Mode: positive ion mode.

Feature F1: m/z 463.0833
137.064 : 104,
151.076 : 55 <C9H11O2+>,
269.084 : 43,
283.192 : 60,
287.056 : 999 <C15H11O6+>,
288.064 : 222
What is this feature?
Composition C21H19O12+; not identified further. It comes off at 6.0 min.
Chance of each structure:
- O=C(O)C1OC(Oc2cc3c(O)cc(O)cc3[o+]c2-c2ccc(O)c(O)c2)C(O)C(O)C1O as [M]+, p=0.05
- O=C(O)C1OC(Oc2cc(O)c3cc(O)c(-c4ccc(O)c(O)c4)[o+]c3c2)C(O)C(O)C1O as [M]+, p=0.05
- Luteolin 7-glucuronide, O=C(O)C1OC(Oc2cc(O)c3c(=O)cc(-c4ccc(O)c(O)c4)oc3c2)C(O)C(O)C1O as [M+H]+, p=0.04
- other, p=0.86

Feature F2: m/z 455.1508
71.049 : 138 <C4H7O+>,
85.029 : 371 <C4H5O2+>,
97.024 : 48,
125.063 : 38,
129.055 : 185 <C6H9O3+>,
147.043 : 999 <C9H7O2+>,
148.045 : 84,
165.059 : 38,
169.121 : 59 <C10H17O2+>,
177.013 : 37,
177.055 : 54 <C10H9O3+>,
248.121 : 36,
309.105 : 59
Best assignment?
Composition C21H27O11+; not identified further. It comes off at 6.6 min.

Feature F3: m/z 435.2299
95.087 : 78 <C7H11+>,
161.095 : 44 <C11H13O+>,
171.080 : 57 <C12H11O+>,
173.092 : 52,
185.098 : 42,
187.075 : 46 <C12H11O2+>,
189.090 : 124 <C12H13O2+>,
191.069 : 55 <C11H11O3+>,
199.115 : 57,
201.092 : 39,
203.071 : 57 <C12H11O3+>,
205.086 : 539 <C12H13O3+>,
206.088 : 105,
213.128 : 59 <C15H17O+>,
215.103 : 82,
227.143 : 241 <C16H19O+>,
229.125 : 70,
231.099 : 134 <C14H15O3+>,
241.123 : 145 <C16H17O2+>,
241.161 : 175 <C17H21O+>,
242.124 : 45,
243.144 : 88,
245.119 : 38,
255.167 : 161,
256.172 : 50,
269.186 : 58,
271.208 : 85 <C19H27O+>,
279.171 : 61,
297.185 : 999 <C20H25O2+>,
298.190 : 224,
315.195 : 280 <C20H27O3+>,
316.201 : 77,
357.207 : 260 <C22H29O4+ loss of C2H6O3>,
358.202 : 68,
375.221 : 215,
376.211 : 47
Annotation?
Ion C24H35O7+, likely [M+H]+ of C24H34O7; structure open. It comes off at 14.5 min.

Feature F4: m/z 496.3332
86.098 : 22,
104.108 : 186 <C5H14NO+>,
109.100 : 50 <C8H13+>,
137.058 : 52 <C8H9O2+>,
145.028 : 50 <C9H5O2+>,
163.039 : 95 <C9H7O3+>,
177.055 : 999 <C10H9O3+>,
178.058 : 76,
179.071 : 40 <C10H11O3+>,
184.072 : 259 <C5H15NO4P+>,
185.071 : 24,
193.088 : 110,
195.063 : 63 <C10H11O4+>,
205.087 : 23,
217.086 : 45 <C13H13O3+>,
218.093 : 26,
231.102 : 56 <C14H15O3+>,
283.166 : 24,
301.179 : 251 <C12H30O6P+>,
302.184 : 68,
303.196 : 45,
319.192 : 36
Best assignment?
Composition C24H51NO7P+; not identified further. It comes off at 16.2 min.

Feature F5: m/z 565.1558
307.059 : 77 <C18H11O5+>,
325.073 : 106,
337.074 : 120,
349.064 : 106 <C9H17O14+>,
355.081 : 184 <C19H15O7+>,
379.077 : 364,
391.080 : 269,
393.093 : 107,
397.092 : 218 <C21H17O8+>,
409.092 : 757,
410.100 : 203,
411.097 : 114,
415.110 : 125 <C14H23O14+>,
421.091 : 112 <C23H17O8+>,
427.106 : 999,
428.104 : 251,
433.089 : 117 <C24H17O8+>,
439.106 : 132,
445.112 : 245 <C22H21O10+>,
451.103 : 93,
457.110 : 228 <C23H21O10+>,
469.111 : 231 <C24H21O10+ loss of C2H8O4>,
475.117 : 198,
481.114 : 231 <C25H21O10+ loss of CH8O4>,
482.112 : 128,
493.116 : 209 <C26H21O10+ loss of H8O4>,
499.121 : 343 <C25H23O11+ loss of CH6O3>,
500.132 : 79,
511.126 : 755 <C26H23O11+ loss of 3 H2O>,
512.131 : 235,
529.134 : 652 <C26H25O12+ loss of 2 H2O>,
530.154 : 185,
531.140 : 75,
547.146 : 497 <C26H27O13+ loss of H2O>,
548.135 : 189,
548.184 : 153
Identity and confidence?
[M+H]+ of C26H28O14: Isoschaftoside, O=c1cc(-c2ccc(O)cc2)oc2c(C3OC(CO)C(O)C(O)C3O)c(O)c(C3OCC(O)C(O)C3O)c(O)c12, or an isomer much like it. It comes off at 5.1 min.
Chance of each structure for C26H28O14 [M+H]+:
- Isoschaftoside, O=c1cc(-c2ccc(O)cc2)oc2c(C3OC(CO)C(O)C(O)C3O)c(O)c(C3OCC(O)C(O)C3O)c(O)c12, p=0.27
- Schaftoside, O=c1cc(-c2ccc(O)cc2)oc2c(C3OCC(O)C(O)C3O)c(O)c(C3OC(CO)C(O)C(O)C3O)c(O)c12, p=0.25
- other, p=0.48

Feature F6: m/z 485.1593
71.049 : 317 <C4H7O+>,
83.052 : 61,
85.030 : 336 <C4H5O2+>,
121.096 : 90,
129.054 : 151 <C6H9O3+>,
147.067 : 83 <C6H11O4+>,
153.050 : 50,
177.055 : 999 <C10H9O3+>,
178.055 : 78,
179.064 : 84,
205.047 : 61 <C11H9O4+>,
231.085 : 61 <C10H15O6+>,
287.088 : 58 <C16H15O5+>,
339.099 : 104,
450.284 : 50
Which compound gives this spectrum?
Composition C22H29O12+; not identified further. It comes off at 7.7 min.

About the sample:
Sample origin: Eremophila scaberula
Acquired on: micrOTOF-Q II
Study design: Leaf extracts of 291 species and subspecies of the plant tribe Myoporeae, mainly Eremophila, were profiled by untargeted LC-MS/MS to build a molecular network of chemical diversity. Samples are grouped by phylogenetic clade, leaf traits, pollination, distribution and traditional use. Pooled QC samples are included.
Run details: material: leaf extract; setting: southwestern temperate; phylogenetic clade: h14
Project: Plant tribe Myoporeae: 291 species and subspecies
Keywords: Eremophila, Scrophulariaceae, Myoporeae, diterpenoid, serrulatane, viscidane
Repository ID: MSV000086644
